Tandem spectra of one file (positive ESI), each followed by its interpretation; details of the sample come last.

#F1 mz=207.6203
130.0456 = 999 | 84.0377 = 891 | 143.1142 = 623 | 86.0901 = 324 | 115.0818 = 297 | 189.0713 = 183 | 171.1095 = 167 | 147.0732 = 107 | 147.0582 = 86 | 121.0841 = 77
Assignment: Unassigned. Eluted at 1.0 min.

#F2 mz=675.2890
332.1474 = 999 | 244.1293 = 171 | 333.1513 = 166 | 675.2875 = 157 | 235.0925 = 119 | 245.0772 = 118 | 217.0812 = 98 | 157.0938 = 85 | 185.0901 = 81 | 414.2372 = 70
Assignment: C27H43N6O14+; most likely C27H42N6O14 as [M+H]+. No structure assigned. Class: Polypeptides. Eluted at 1.0 min.
Structure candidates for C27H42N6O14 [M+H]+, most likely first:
- 0.11 CC(C)C(NC(=O)C(CC(=O)O)NC(=O)C(N)CCC(=O)O)C(=O)N1CCCC1C(=O)NC(CO)C(=O)NC(CCC(=O)O)C(=O)O (in silico)
- 0.04 CC(C)C(NC(=O)C(CCC(=O)O)NC(=O)C(N)CC(=O)O)C(=O)N1CCCC1C(=O)NC(CO)C(=O)NC(CCC(=O)O)C(=O)O (in silico)
- 0.85 something else
Annotated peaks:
- 244.1293: C10H18N3O4+
- 414.2372: C23H32N3O4+
- 675.2875: C27H43N6O14+ (precursor)

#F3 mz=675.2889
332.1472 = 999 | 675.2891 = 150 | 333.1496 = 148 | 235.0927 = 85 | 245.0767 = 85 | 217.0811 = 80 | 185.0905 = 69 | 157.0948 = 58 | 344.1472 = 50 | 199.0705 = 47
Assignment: C27H43N6O14+; most likely C27H42N6O14 as [M+H]+. No structure assigned. Class: Polypeptides. Eluted at 1.0 min.
Structure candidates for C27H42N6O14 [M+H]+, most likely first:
- 0.11 CC(C)C(NC(=O)C(CC(=O)O)NC(=O)C(N)CCC(=O)O)C(=O)N1CCCC1C(=O)NC(CO)C(=O)NC(CCC(=O)O)C(=O)O (in silico)
- 0.04 CC(C)C(NC(=O)C(CCC(=O)O)NC(=O)C(N)CC(=O)O)C(=O)N1CCCC1C(=O)NC(CO)C(=O)NC(CCC(=O)O)C(=O)O (in silico)
- 0.85 something else
Annotated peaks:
- 185.0905: C8H13N2O3+
- 199.0705: C8H11N2O4+
- 675.2891: C27H43N6O14+ (precursor)

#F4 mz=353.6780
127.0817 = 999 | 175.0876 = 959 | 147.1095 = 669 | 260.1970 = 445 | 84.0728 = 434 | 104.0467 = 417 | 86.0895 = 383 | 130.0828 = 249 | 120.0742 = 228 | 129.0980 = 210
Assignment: Not annotated. Eluted at 1.1 min.

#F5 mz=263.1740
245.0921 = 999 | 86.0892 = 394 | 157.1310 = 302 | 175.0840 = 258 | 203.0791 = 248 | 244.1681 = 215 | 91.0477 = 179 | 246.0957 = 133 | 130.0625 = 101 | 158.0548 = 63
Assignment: Unknown. Eluted at 1.1 min.

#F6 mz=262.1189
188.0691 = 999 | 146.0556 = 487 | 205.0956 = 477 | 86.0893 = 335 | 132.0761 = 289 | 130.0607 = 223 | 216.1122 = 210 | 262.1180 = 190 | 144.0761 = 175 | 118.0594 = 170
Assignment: Tentative composition C13H16N3O3+. Possibly formed in the source. Eluted at 1.2 min.
Annotated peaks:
- 130.0607: C4H8N3O2+
- 132.0761: C4H10N3O2+
- 144.0761: C5H10N3O2+
- 146.0556: C4H8N3O3+
- 188.0691: C11H10NO2+ (C2H6N2O lost)
- 205.0956: C11H13N2O2+ (C2H3NO lost)
- 216.1122: C12H14N3O+ (CH2O2 lost)
- 262.1180: C13H16N3O3+ (precursor)

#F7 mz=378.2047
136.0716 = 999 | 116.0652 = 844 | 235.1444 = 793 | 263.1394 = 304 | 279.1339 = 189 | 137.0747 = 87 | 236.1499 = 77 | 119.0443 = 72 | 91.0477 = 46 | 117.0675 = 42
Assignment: C19H28N3O5+; most likely C19H27N3O5 as [M+H]+. No structure assigned. Class: Carboxylic acids and derivatives. Eluted at 1.3 min.
Structure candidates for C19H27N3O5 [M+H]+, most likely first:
- 0.15 Tyr-Val-Pro, CC(C)C(NC(=O)C(N)Cc1ccc(O)cc1)C(=O)N1CCCC1C(=O)O
- 0.07 Val-Tyr-Pro, CC(C)C(N)C(=O)NC(Cc1ccc(O)cc1)C(=O)N1CCCC1C(=O)O
- 0.78 something else
Annotated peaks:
- 119.0443: C3H7N2O3+
- 136.0716: C3H10N3O3+
- 235.1444: C13H19N2O2+
- 263.1394: C14H19N2O3+
- 279.1339: C14H19N2O4+ (C5H9NO lost)

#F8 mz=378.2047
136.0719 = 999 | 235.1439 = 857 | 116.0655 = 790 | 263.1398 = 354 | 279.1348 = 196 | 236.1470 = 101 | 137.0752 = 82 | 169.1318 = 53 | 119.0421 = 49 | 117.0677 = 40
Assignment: C19H28N3O5+; most likely C19H27N3O5 as [M+H]+. No structure assigned. Class: Carboxylic acids and derivatives. Eluted at 1.3 min.
Structure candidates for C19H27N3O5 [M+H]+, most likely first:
- 0.15 Tyr-Val-Pro, CC(C)C(NC(=O)C(N)Cc1ccc(O)cc1)C(=O)N1CCCC1C(=O)O
- 0.07 Val-Tyr-Pro, CC(C)C(N)C(=O)NC(Cc1ccc(O)cc1)C(=O)N1CCCC1C(=O)O
- 0.78 something else
Annotated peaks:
- 136.0719: C3H10N3O3+
- 169.1318: C9H17N2O+
- 235.1439: C13H19N2O2+
- 263.1398: C14H19N2O3+
- 279.1348: C14H19N2O4+ (C5H9NO lost)

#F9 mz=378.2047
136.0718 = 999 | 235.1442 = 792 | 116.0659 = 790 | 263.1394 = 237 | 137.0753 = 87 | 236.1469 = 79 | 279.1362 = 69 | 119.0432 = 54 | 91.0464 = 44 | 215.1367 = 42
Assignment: C19H28N3O5+; most likely C19H27N3O5 as [M+H]+. No structure assigned. Class: Carboxylic acids and derivatives. Eluted at 1.3 min.
Structure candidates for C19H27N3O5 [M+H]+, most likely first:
- 0.15 Tyr-Val-Pro, CC(C)C(NC(=O)C(N)Cc1ccc(O)cc1)C(=O)N1CCCC1C(=O)O
- 0.07 Val-Tyr-Pro, CC(C)C(N)C(=O)NC(Cc1ccc(O)cc1)C(=O)N1CCCC1C(=O)O
- 0.78 something else
Annotated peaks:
- 136.0718: C3H10N3O3+
- 235.1442: C13H19N2O2+
- 263.1394: C14H19N2O3+

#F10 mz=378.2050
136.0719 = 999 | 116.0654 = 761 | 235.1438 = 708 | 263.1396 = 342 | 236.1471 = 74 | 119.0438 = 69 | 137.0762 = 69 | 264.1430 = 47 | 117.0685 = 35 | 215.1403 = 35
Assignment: C19H28N3O5+; most likely C19H27N3O5 as [M+H]+. No structure assigned. Class: Carboxylic acids and derivatives. Eluted at 1.3 min.
Structure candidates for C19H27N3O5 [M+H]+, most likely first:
- 0.15 Tyr-Val-Pro, CC(C)C(NC(=O)C(N)Cc1ccc(O)cc1)C(=O)N1CCCC1C(=O)O
- 0.07 Val-Tyr-Pro, CC(C)C(N)C(=O)NC(Cc1ccc(O)cc1)C(=O)N1CCCC1C(=O)O
- 0.78 something else
Annotated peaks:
- 119.0438: C3H7N2O3+
- 136.0719: C3H10N3O3+
- 235.1438: C13H19N2O2+
- 263.1396: C14H19N2O3+

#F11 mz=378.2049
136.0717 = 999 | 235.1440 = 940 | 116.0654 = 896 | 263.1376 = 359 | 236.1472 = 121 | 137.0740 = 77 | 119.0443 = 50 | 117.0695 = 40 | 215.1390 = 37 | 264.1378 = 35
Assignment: C19H28N3O5+; most likely C19H27N3O5 as [M+H]+. No structure assigned. Class: Carboxylic acids and derivatives. Eluted at 1.3 min.
Structure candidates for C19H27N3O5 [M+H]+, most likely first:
- 0.15 Tyr-Val-Pro, CC(C)C(NC(=O)C(N)Cc1ccc(O)cc1)C(=O)N1CCCC1C(=O)O
- 0.07 Val-Tyr-Pro, CC(C)C(N)C(=O)NC(Cc1ccc(O)cc1)C(=O)N1CCCC1C(=O)O
- 0.78 something else
Annotated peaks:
- 119.0443: C3H7N2O3+
- 136.0717: C3H10N3O3+
- 235.1440: C13H19N2O2+
- 263.1376: C14H19N2O3+

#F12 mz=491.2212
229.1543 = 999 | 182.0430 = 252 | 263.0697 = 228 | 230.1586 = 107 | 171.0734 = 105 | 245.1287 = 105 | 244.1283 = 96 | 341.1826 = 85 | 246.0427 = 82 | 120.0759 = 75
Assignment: C20H35N4O8S+; most likely C20H34N4O8S as [M+H]+. No structure assigned. Class: Polypeptides. Eluted at 1.4 min.
Annotated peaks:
- 120.0759: C3H10N3O2+
- 229.1543: C11H21N2O3+
- 244.1283: C10H18N3O4+
- 245.1287: C14H17N2O2+
- 246.0427: C9H12NO5S+

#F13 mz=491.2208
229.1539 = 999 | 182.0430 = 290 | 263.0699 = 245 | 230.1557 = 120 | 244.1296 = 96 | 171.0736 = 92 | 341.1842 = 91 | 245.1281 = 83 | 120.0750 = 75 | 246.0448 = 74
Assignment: C20H35N4O8S+; most likely C20H34N4O8S as [M+H]+. No structure assigned. Class: Polypeptides. Eluted at 1.4 min.
Annotated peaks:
- 229.1539: C11H21N2O3+
- 244.1296: C10H18N3O4+
- 245.1281: C14H17N2O2+
- 341.1842: C12H29N4O5S+

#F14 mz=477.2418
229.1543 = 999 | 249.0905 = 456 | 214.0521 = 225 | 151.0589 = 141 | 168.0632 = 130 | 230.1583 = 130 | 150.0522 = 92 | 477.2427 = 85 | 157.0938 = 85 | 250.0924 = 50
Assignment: Composition C20H37N4O7S+; not identified further. Eluted at 1.5 min.
Annotated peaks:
- 151.0589: C5H11O5+
- 214.0521: C9H12NO3S+
- 229.1543: C11H21N2O3+

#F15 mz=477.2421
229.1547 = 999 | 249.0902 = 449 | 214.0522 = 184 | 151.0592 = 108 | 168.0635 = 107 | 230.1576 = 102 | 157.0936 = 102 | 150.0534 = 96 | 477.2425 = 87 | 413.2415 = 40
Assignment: C20H37N4O7S+; most likely C20H36N4O7S as [M+H]+. No structure assigned. Class: Polypeptides. Eluted at 1.5 min.
Structure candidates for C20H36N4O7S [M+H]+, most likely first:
- 0.08 CCC(C)C(NC(=O)C1CCCN1C(=O)C(CCS(C)=O)NC(=O)C(N)C(C)O)C(=O)O (in silico)
- 0.03 CC(C)CC(NC(=O)C1CCCN1C(=O)C(CCS(C)=O)NC(=O)C(N)C(C)O)C(=O)O (in silico)
- 0.89 something else
Annotated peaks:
- 151.0592: C5H11O5+
- 214.0522: C9H12NO3S+
- 229.1547: C11H21N2O3+

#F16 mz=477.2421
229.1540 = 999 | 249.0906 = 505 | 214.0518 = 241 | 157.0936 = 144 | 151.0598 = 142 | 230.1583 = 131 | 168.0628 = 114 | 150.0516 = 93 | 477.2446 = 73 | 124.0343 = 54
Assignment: C20H37N4O7S+; most likely C20H36N4O7S as [M+H]+. No structure assigned. Class: Polypeptides. Eluted at 1.5 min.
Structure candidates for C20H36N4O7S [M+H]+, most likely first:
- 0.08 CCC(C)C(NC(=O)C1CCCN1C(=O)C(CCS(C)=O)NC(=O)C(N)C(C)O)C(=O)O (in silico)
- 0.03 CC(C)CC(NC(=O)C1CCCN1C(=O)C(CCS(C)=O)NC(=O)C(N)C(C)O)C(=O)O (in silico)
- 0.89 something else
Annotated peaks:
- 214.0518: C9H12NO3S+
- 229.1540: C11H21N2O3+

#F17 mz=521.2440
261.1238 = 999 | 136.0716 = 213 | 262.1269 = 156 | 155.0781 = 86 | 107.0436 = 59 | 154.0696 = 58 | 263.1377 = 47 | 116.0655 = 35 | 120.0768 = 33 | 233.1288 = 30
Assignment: Composition C28H33N4O6+; not identified further. Eluted at 1.6 min.
Annotated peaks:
- 107.0436: C2H7N2O3+
- 136.0716: C3H10N3O3+
- 154.0696: C4H12NO5+
- 261.1238: C14H17N2O3+
- 263.1377: C14H19N2O3+

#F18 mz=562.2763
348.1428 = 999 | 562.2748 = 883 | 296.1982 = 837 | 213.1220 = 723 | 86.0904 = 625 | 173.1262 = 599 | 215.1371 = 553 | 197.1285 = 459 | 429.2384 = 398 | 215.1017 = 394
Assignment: C23H40N5O11+; most likely C23H39N5O11 as [M+H]+. No structure assigned. Class: Carboxylic acids and derivatives. Eluted at 1.7 min.
Annotated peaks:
- 197.1285: C10H17N2O2+
- 213.1220: C10H17N2O3+
- 215.1017: C9H15N2O4+
- 348.1428: C15H24O9+•
- 562.2748: C23H40N5O11+ (precursor)

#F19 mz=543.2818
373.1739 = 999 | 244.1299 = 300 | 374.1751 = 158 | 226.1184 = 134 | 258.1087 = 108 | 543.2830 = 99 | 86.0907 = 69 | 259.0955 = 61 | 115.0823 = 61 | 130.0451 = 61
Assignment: C23H39N6O9+; most likely C23H38N6O9 as [M+H]+. No structure assigned. Eluted at 1.8 min.
Structure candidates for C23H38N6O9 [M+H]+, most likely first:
- 0.12 CCC(C)C(NC(=O)CN)C(=O)N1CCCC1C(=O)NC(CCC(N)=O)C(=O)NC(CCC(=O)O)C(=O)O (in silico)
- 0.09 CC(C)CC(NC(=O)CN)C(=O)N1CCCC1C(=O)NC(CCC(N)=O)C(=O)NC(CCC(=O)O)C(=O)O (in silico)
- 0.79 something else
Annotated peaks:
- 226.1184: C10H16N3O3+
- 258.1087: C10H16N3O5+
- 373.1739: C20H25N2O5+

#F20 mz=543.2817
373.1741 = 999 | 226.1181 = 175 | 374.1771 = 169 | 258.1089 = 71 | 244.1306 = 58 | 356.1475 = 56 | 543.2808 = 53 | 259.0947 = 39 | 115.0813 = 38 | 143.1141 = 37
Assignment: C23H39N6O9+; most likely C23H38N6O9 as [M+H]+. No structure assigned. Eluted at 1.8 min.
Structure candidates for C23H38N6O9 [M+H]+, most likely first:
- 0.12 CCC(C)C(NC(=O)CN)C(=O)N1CCCC1C(=O)NC(CCC(N)=O)C(=O)NC(CCC(=O)O)C(=O)O (in silico)
- 0.09 CC(C)CC(NC(=O)CN)C(=O)N1CCCC1C(=O)NC(CCC(N)=O)C(=O)NC(CCC(=O)O)C(=O)O (in silico)
- 0.79 something else
Annotated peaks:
- 226.1181: C10H16N3O3+
- 356.1475: C20H22NO5+
- 373.1741: C20H25N2O5+
- 543.2808: C23H39N6O9+ (precursor)

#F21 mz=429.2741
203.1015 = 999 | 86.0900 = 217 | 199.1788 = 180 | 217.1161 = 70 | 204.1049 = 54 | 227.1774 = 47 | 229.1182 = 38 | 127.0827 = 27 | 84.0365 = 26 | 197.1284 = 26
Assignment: C20H37N4O6+; most likely C20H36N4O6 as [M+H]+. No structure assigned. Class: Polypeptides. Eluted at 1.9 min.
Structure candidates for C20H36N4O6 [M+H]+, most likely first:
- 0.04 CCC(C)C(NC(=O)C(N)CC(C)C)C(=O)N1CCCC1C(=O)NC(CO)C(=O)O (in silico)
- 0.03 CCC(C)C(N)C(=O)NC(C(=O)N1CCCC1C(=O)NC(CO)C(=O)O)C(C)CC (in silico)
- 0.03 CCC(C)C(N)C(=O)NC(CC(C)C)C(=O)N1CCCC1C(=O)NC(CO)C(=O)O (in silico)
- 0.90 something else
Annotated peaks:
- 199.1788: C11H23N2O+
- 203.1015: C8H15N2O4+
- 217.1161: C9H17N2O4+
- 227.1774: C17H23+

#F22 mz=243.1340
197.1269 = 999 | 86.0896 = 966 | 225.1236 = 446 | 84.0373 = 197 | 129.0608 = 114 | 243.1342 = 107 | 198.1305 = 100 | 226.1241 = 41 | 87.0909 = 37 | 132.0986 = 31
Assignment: C11H19N2O4+; most likely C11H18N2O4 as [M+H]+. No structure assigned. Class: Carboxylic acids and derivatives. Eluted at 1.9 min.
Annotated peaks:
- 197.1269: C10H17N2O2+ (CH2O2 lost)
- 225.1236: C11H17N2O3+ (H2O lost)
- 243.1342: C11H19N2O4+ (precursor)

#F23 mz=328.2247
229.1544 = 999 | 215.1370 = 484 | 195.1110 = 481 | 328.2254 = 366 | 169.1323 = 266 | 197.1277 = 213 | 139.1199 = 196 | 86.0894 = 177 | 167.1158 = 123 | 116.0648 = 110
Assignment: C16H30N3O4+; most likely C16H29N3O4 as [M+H]+. No structure assigned. Eluted at 2.3 min.
Structure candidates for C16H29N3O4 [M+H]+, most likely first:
- 0.09 Diprotin B, CC(C)CC(NC(=O)C1CCCN1C(=O)C(N)C(C)C)C(=O)O
- 0.04 CCC(C)C(NC(=O)C1CCCN1C(=O)C(N)C(C)C)C(=O)O
- 0.87 something else
Annotated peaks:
- 169.1323: C9H17N2O+
- 195.1110: C10H15N2O2+
- 197.1277: C10H17N2O2+
- 215.1370: C10H19N2O3+
- 229.1544: C11H21N2O3+ (C5H9NO lost)
- 328.2254: C16H30N3O4+ (precursor)

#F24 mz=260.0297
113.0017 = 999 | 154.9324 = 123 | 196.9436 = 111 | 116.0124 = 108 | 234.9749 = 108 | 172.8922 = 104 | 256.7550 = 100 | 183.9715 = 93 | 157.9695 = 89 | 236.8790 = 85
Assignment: Not annotated. Eluted at 3.4 min.

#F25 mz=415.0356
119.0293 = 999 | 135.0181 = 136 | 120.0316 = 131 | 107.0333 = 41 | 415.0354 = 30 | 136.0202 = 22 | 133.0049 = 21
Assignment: Formula only (level 4): ion C20H10F3N2O3S+; adduct uncertain. Eluted at 4.0 min.

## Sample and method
Species named by the depositors: Homo sapiens
Instrument: maXis
Study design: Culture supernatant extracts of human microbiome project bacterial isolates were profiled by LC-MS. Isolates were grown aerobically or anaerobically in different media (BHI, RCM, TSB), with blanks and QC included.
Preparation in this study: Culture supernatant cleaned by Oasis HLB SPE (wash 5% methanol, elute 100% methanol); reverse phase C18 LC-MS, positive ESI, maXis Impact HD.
Medium: tryptic soy broth
Strain: Lactobacillus gasseri SV-16A-US
Setting: aerobic
Extract: SPE, 100% methanol elution
Material: culture supernatant
Method: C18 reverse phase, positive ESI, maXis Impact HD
Dataset: HMP cultures full set
Repository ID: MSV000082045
